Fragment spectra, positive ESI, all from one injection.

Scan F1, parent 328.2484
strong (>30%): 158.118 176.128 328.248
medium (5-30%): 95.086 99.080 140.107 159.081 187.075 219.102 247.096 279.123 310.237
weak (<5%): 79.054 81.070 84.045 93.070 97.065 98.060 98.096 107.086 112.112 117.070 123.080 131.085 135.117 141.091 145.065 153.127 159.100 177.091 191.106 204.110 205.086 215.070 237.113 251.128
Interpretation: [M+H]+ of C18H33NO4; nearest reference CC(C)CC1NC(=O)CCCCCCCC(C)OC(=O)CC1O, or a close isomer. Elutes at 8.9 min.
Peaks:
  107.086 C8H11+
  112.112 C7H14N+
  123.080 C8H11O+
  135.117 C10H15+
  140.107 C8H14NO+
  158.118 C8H16NO2+
  176.128 C8H18NO3+
  310.237 C18H32NO3+
  328.248 C18H34NO4+ precursor

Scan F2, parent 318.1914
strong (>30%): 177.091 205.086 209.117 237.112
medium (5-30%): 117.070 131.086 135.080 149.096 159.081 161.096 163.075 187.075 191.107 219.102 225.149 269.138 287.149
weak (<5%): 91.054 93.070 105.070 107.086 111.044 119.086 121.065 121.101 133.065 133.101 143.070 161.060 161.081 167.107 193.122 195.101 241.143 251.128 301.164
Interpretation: C15H28NO6+; most likely C15H24O6 as [M+NH4]+. No structure assigned. Likely class: Fatty Acyls. Elutes at 8.9 min.
Peaks:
  117.070 C9H9+
  131.086 C10H11+
  135.080 C9H11O+
  149.096 C10H13O+
  159.081 C11H11O+
  161.096 C11H13O+
  163.075 C10H11O2+
  187.075 C12H11O2+
  191.107 C12H15O2+
  193.122 C12H17O2+
  205.086 C12H13O3+
  209.117 C12H17O3+
  219.102 C13H15O3+
  225.149 C13H21O3+
  237.112 C13H17O4+
  269.138 C14H21O5+
  287.149 C14H23O6+

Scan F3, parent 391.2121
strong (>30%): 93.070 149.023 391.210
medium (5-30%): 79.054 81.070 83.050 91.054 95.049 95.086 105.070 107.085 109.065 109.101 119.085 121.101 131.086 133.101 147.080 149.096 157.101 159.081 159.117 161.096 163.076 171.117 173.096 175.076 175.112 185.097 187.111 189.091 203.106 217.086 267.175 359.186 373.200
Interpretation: Ion formula C22H31O6+; adduct and structure open. Elutes at 9.0 min.
Peaks:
  79.054 C6H7+
  81.070 C6H9+
  83.050 C5H7O+
  91.054 C7H7+
  93.070 C7H9+
  95.049 C6H7O+
  95.086 C7H11+
  105.070 C8H9+
  107.085 C8H11+
  109.065 C7H9O+
  109.101 C8H13+
  119.085 C9H11+
  121.101 C9H13+
  131.086 C10H11+
  133.101 C10H13+
  147.080 C10H11O+
  149.023 C8H5O3+
  149.096 C10H13O+
  157.101 C12H13+
  159.081 C11H11O+
  159.117 C12H15+
  161.096 C11H13O+
  163.076 C10H11O2+
  171.117 C13H15+
  173.096 C12H13O+
  175.076 C11H11O2+
  175.112 C12H15O+
  185.097 C13H13O+
  187.111 C13H15O+
  189.091 C12H13O2+
  203.106 C13H15O2+
  217.086 C13H13O3+
  267.175 C19H23O+
  359.186 C21H27O5+
  373.200 C22H29O5+
  391.210 C22H31O6+ precursor

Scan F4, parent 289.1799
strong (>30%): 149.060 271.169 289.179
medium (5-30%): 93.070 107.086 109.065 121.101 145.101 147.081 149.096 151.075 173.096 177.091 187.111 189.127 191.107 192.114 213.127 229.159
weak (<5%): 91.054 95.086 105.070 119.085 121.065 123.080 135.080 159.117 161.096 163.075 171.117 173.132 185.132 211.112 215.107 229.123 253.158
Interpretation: Ion formula C18H25O3+; adduct and structure open. Elutes at 9.0 min.
Peaks:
  93.070 C7H9+
  107.086 C8H11+
  109.065 C7H9O+
  121.065 C8H9O+
  121.101 C9H13+
  135.080 C9H11O+
  145.101 C11H13+
  147.081 C10H11O+
  149.060 C9H9O2+
  149.096 C10H13O+
  151.075 C9H11O2+
  173.096 C12H13O+
  177.091 C11H13O2+
  187.111 C13H15O+
  189.127 C13H17O+
  191.107 C12H15O2+
  211.112 C15H15O+
  213.127 C15H17O+
  215.107 C14H15O2+
  229.123 C15H17O2+
  229.159 C16H21O+
  271.169 C18H23O2+
  289.179 C18H25O3+ precursor

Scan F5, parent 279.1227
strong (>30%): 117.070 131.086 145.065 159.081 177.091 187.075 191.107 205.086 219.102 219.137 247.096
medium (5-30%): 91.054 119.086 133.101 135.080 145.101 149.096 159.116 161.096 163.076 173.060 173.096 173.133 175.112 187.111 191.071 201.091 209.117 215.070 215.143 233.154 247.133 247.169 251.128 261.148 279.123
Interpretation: Ion formula C15H19O5+; adduct and structure open. Elutes at 9.0 min.
Peaks:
  91.054 C7H7+
  117.070 C9H9+
  119.086 C9H11+
  131.086 C10H11+
  133.101 C10H13+
  135.080 C9H11O+
  145.065 C10H9O+
  145.101 C11H13+
  149.096 C10H13O+
  159.081 C11H11O+
  159.116 C12H15+
  161.096 C11H13O+
  163.076 C10H11O2+
  173.060 C11H9O2+
  173.096 C12H13O+
  173.133 C13H17+
  175.112 C12H15O+
  177.091 C11H13O2+
  187.075 C12H11O2+
  187.111 C13H15O+
  191.071 C11H11O3+
  191.107 C12H15O2+
  201.091 C13H13O2+
  205.086 C12H13O3+
  209.117 C12H17O3+
  215.070 C13H11O3+
  219.102 C13H15O3+
  247.096 C14H15O4+
  251.128 C14H19O4+
  279.123 C15H19O5+ precursor

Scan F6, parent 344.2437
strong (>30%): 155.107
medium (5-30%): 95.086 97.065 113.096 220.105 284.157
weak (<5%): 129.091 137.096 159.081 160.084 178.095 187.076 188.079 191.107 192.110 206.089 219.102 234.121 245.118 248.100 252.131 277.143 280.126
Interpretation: C18H34NO5+; most likely C18H30O5 as [M+NH4]+. No structure assigned. Elutes at 9.1 min.
Peaks:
  95.086 C7H11+
  97.065 C6H9O+
  113.096 C7H13O+
  155.107 C9H15O2+

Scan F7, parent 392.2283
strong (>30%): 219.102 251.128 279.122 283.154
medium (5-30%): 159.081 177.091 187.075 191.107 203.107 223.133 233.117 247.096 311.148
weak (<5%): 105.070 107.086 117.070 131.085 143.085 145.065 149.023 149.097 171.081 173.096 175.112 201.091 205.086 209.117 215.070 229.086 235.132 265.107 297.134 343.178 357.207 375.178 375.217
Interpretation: C18H34NO8+; most likely C18H30O8 as [M+NH4]+. No structure assigned. Elutes at 9.1 min.
Peaks:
  145.065 C10H9O+
  159.081 C11H11O+
  173.096 C12H13O+
  177.091 C11H13O2+
  187.075 C12H11O2+
  191.107 C12H15O2+
  203.107 C13H15O2+
  205.086 C12H13O3+
  279.122 C15H19O5+
  283.154 C15H23O5+
  311.148 C16H23O6+

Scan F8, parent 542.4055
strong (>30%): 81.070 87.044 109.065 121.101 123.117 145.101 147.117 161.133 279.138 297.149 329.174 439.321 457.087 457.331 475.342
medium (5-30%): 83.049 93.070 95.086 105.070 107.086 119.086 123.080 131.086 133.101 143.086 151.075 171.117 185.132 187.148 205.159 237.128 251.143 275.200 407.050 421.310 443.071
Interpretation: C30H56NO7+; most likely C30H52O7 as [M+NH4]+. No structure assigned. Elutes at 9.1 min.
Candidates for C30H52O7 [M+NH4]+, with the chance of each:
  Cubensic acid, CCC(C)CC(C=C(C)C(O)C(C)C=CC(O)C(C)C=CC(O)C(C)C=C(C)C(O)C(C)C(=O)O)CO 0.13
  something else 0.87
Peaks:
  81.070 C6H9+
  83.049 C5H7O+
  87.044 C4H7O2+
  93.070 C7H9+
  95.086 C7H11+
  105.070 C8H9+
  107.086 C8H11+
  109.065 C7H9O+
  119.086 C9H11+
  121.101 C9H13+
  123.080 C8H11O+
  123.117 C9H15+
  131.086 C10H11+
  133.101 C10H13+
  143.086 C11H11+
  145.101 C11H13+
  147.117 C11H15+
  151.075 C9H11O2+
  161.133 C12H17+
  171.117 C13H15+
  185.132 C14H17+
  187.148 C14H19+
  205.159 C14H21O+
  237.128 C17H17O+
  251.143 C18H19O+
  275.200 C18H27O2+
  279.138 C19H19O2+
  297.149 C19H21O3+
  439.321 C29H43O3+
  457.331 C29H45O4+
  475.342 C29H47O5+

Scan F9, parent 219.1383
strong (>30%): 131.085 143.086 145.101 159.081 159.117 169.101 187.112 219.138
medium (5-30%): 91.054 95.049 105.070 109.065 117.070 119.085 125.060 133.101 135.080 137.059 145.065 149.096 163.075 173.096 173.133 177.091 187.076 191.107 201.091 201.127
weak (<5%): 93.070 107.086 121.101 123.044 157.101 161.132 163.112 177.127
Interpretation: Ion formula C14H19O2+; adduct and structure open. Co-elutes with F5, which gives this ion as a fragment: possibly formed in the source. Elutes at 9.1 min.
Peaks:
  91.054 C7H7+
  93.070 C7H9+
  95.049 C6H7O+
  105.070 C8H9+
  107.086 C8H11+
  109.065 C7H9O+
  117.070 C9H9+
  119.085 C9H11+
  121.101 C9H13+
  123.044 C7H7O2+
  125.060 C7H9O2+
  131.085 C10H11+
  133.101 C10H13+
  135.080 C9H11O+
  137.059 C8H9O2+
  143.086 C11H11+
  145.065 C10H9O+
  145.101 C11H13+
  149.096 C10H13O+
  157.101 C12H13+
  159.081 C11H11O+
  159.117 C12H15+
  161.132 C12H17+
  163.075 C10H11O2+
  163.112 C11H15O+
  169.101 C13H13+
  173.096 C12H13O+
  173.133 C13H17+
  177.091 C11H13O2+
  177.127 C12H17O+
  187.112 C13H15O+
  191.107 C12H15O2+
  201.127 C14H17O+
  219.138 C14H19O2+ precursor

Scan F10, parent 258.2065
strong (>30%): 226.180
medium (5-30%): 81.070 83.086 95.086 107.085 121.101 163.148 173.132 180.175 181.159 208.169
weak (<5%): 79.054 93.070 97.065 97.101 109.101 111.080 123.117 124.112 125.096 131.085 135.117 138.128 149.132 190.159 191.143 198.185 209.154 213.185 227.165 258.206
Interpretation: Ion formula C14H28NO3+; adduct and structure open. Likely class: Fatty Acyls. Elutes at 9.1 min.
Peaks:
  81.070 C6H9+
  83.086 C6H11+
  95.086 C7H11+
  97.101 C7H13+
  107.085 C8H11+
  121.101 C9H13+
  163.148 C12H19+
  173.132 C13H17+
  180.175 C12H22N+
  181.159 C12H21O+
  208.169 C13H22NO+
  226.180 C13H24NO2+
  258.206 C14H28NO3+ precursor

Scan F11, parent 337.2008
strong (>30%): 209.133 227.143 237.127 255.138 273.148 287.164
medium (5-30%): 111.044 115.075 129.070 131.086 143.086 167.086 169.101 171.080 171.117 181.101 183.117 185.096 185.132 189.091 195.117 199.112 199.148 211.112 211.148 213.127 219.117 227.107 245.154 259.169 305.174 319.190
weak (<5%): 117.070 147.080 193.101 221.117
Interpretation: Ion formula C19H29O5+; adduct and structure open. Elutes at 9.1 min.
Peaks:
  111.044 C6H7O2+
  115.075 C6H11O2+
  117.070 C9H9+
  129.070 C10H9+
  131.086 C10H11+
  143.086 C11H11+
  147.080 C10H11O+
  167.086 C13H11+
  169.101 C13H13+
  171.080 C12H11O+
  171.117 C13H15+
  181.101 C14H13+
  183.117 C14H15+
  185.096 C13H13O+
  185.132 C14H17+
  189.091 C12H13O2+
  199.148 C15H19+
  209.133 C16H17+
  211.148 C16H19+
  219.117 C17H15+
  221.117 C13H17O3+
  227.143 C16H19O+
  237.127 C17H17O+
  245.154 C16H21O2+
  255.138 C17H19O2+
  259.169 C17H23O2+
  273.148 C17H21O3+
  287.164 C18H23O3+
  305.174 C18H25O4+
  319.190 C19H27O4+

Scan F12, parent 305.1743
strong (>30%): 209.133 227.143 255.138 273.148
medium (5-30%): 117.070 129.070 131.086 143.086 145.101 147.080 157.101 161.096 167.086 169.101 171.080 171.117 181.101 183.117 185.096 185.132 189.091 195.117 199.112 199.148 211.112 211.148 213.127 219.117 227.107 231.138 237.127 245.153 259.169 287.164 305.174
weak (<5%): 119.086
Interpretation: Ion formula C18H25O4+; adduct and structure open. Elutes at 9.1 min.
Peaks:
  117.070 C9H9+
  129.070 C10H9+
  131.086 C10H11+
  143.086 C11H11+
  145.101 C11H13+
  147.080 C10H11O+
  157.101 C12H13+
  161.096 C11H13O+
  167.086 C13H11+
  169.101 C13H13+
  171.080 C12H11O+
  171.117 C13H15+
  183.117 C14H15+
  185.096 C13H13O+
  185.132 C14H17+
  189.091 C12H13O2+
  195.117 C15H15+
  199.112 C14H15O+
  199.148 C15H19+
  209.133 C16H17+
  211.112 C15H15O+
  211.148 C16H19+
  213.127 C15H17O+
  219.117 C17H15+
  227.107 C15H15O2+
  227.143 C16H19O+
  231.138 C15H19O2+
  237.127 C17H17O+
  245.153 C16H21O2+
  255.138 C17H19O2+
  259.169 C17H23O2+
  273.148 C17H21O3+
  287.164 C18H23O3+
  305.174 C18H25O4+ precursor

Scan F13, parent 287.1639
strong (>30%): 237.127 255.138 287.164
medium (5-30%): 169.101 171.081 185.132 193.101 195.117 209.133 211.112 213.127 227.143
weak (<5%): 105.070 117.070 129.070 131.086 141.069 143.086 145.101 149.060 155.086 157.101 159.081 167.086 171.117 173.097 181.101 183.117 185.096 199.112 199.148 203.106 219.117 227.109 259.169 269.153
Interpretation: Ion formula C18H23O3+; adduct and structure open. Elutes at 9.2 min.
Peaks:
  167.086 C13H11+
  169.101 C13H13+
  171.081 C12H11O+
  185.096 C13H13O+
  185.132 C14H17+
  193.101 C15H13+
  195.117 C15H15+
  209.133 C16H17+
  211.112 C15H15O+
  213.127 C15H17O+
  227.143 C16H19O+
  237.127 C17H17O+
  255.138 C17H19O2+
  287.164 C18H23O3+ precursor

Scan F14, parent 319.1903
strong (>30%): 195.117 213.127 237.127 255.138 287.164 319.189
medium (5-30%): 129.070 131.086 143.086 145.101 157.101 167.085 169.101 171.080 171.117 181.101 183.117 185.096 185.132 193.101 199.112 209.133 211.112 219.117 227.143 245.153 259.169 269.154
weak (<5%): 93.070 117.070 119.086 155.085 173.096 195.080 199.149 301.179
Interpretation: Ion formula C19H27O4+; adduct and structure open. Elutes at 9.2 min.
Peaks:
  117.070 C9H9+
  129.070 C10H9+
  131.086 C10H11+
  143.086 C11H11+
  145.101 C11H13+
  155.085 C12H11+
  157.101 C12H13+
  167.085 C13H11+
  169.101 C13H13+
  171.080 C12H11O+
  171.117 C13H15+
  173.096 C12H13O+
  183.117 C14H15+
  185.096 C13H13O+
  185.132 C14H17+
  199.112 C14H15O+
  199.149 C15H19+
  209.133 C16H17+
  213.127 C15H17O+
  219.117 C17H15+
  227.143 C16H19O+
  237.127 C17H17O+
  245.153 C16H21O2+
  255.138 C17H19O2+
  259.169 C17H23O2+
  269.154 C18H21O2+
  287.164 C18H23O3+
  319.189 C19H27O4+ precursor

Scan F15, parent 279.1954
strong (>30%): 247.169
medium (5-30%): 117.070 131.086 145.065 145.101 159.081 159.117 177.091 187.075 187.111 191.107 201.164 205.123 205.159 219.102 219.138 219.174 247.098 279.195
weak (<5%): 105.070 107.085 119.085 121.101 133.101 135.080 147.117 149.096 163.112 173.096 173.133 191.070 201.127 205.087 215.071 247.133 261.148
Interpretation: Ion formula C17H27O3+; adduct and structure open. Elutes at 9.2 min.
Peaks:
  117.070 C9H9+
  119.085 C9H11+
  131.086 C10H11+
  135.080 C9H11O+
  145.065 C10H9O+
  145.101 C11H13+
  159.117 C12H15+
  163.112 C11H15O+
  173.133 C13H17+
  177.091 C11H13O2+
  191.107 C12H15O2+
  201.164 C15H21+
  205.123 C13H17O2+
  205.159 C14H21O+
  219.138 C14H19O2+
  219.174 C15H23O+
  247.169 C16H23O2+
  279.195 C17H27O3+ precursor

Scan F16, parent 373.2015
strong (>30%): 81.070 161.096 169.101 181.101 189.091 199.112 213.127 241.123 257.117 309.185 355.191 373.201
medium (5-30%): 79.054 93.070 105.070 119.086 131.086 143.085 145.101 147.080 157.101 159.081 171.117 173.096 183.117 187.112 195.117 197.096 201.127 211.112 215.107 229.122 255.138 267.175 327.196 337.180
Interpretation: Ion formula C22H29O5+; adduct and structure open. Elutes at 9.2 min.
Peaks:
  79.054 C6H7+
  81.070 C6H9+
  93.070 C7H9+
  105.070 C8H9+
  119.086 C9H11+
  131.086 C10H11+
  143.085 C11H11+
  145.101 C11H13+
  147.080 C10H11O+
  157.101 C12H13+
  159.081 C11H11O+
  161.096 C11H13O+
  169.101 C13H13+
  171.117 C13H15+
  173.096 C12H13O+
  181.101 C14H13+
  183.117 C14H15+
  187.112 C13H15O+
  189.091 C12H13O2+
  195.117 C15H15+
  197.096 C14H13O+
  199.112 C14H15O+
  201.127 C14H17O+
  211.112 C15H15O+
  213.127 C15H17O+
  215.107 C14H15O2+
  229.122 C15H17O2+
  241.123 C16H17O2+
  255.138 C17H19O2+
  257.117 C16H17O3+
  267.175 C19H23O+
  309.185 C21H25O2+
  327.196 C21H27O3+
  337.180 C22H25O3+
  355.191 C22H27O4+
  373.201 C22H29O5+ precursor

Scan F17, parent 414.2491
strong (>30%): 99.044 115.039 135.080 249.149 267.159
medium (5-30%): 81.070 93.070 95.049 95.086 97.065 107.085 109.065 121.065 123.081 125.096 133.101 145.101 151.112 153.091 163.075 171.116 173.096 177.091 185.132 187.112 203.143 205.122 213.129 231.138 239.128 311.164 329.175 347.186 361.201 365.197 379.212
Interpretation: Tentative composition C21H36NO7+. Elutes at 9.2 min.
Peaks:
  81.070 C6H9+
  93.070 C7H9+
  95.049 C6H7O+
  95.086 C7H11+
  97.065 C6H9O+
  99.044 C5H7O2+
  107.085 C8H11+
  109.065 C7H9O+
  115.039 C5H7O3+
  121.065 C8H9O+
  123.081 C8H11O+
  125.096 C8H13O+
  133.101 C10H13+
  135.080 C9H11O+
  145.101 C11H13+
  151.112 C10H15O+
  153.091 C9H13O2+
  163.075 C10H11O2+
  171.116 C13H15+
  173.096 C12H13O+
  177.091 C11H13O2+
  185.132 C14H17+
  187.112 C13H15O+
  203.143 C14H19O+
  205.122 C13H17O2+
  239.128 C13H19O4+
  249.149 C15H21O3+
  267.159 C15H23O4+
  311.164 C20H23O3+
  329.175 C20H25O4+
  347.186 C20H27O5+
  361.201 C21H29O5+
  365.197 C20H29O6+
  379.212 C21H31O6+

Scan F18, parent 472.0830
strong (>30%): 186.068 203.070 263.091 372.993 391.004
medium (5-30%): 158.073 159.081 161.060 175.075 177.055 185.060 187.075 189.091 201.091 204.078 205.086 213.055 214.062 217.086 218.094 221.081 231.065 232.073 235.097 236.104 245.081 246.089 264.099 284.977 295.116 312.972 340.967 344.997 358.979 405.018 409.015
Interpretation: Unknown. Elutes at 9.3 min.

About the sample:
Source given for the study: environmental samples
Instrument: Q Exactive
This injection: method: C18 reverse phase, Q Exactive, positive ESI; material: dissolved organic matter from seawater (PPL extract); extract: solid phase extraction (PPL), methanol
Dataset: Lab ETNP 2017 and 2018
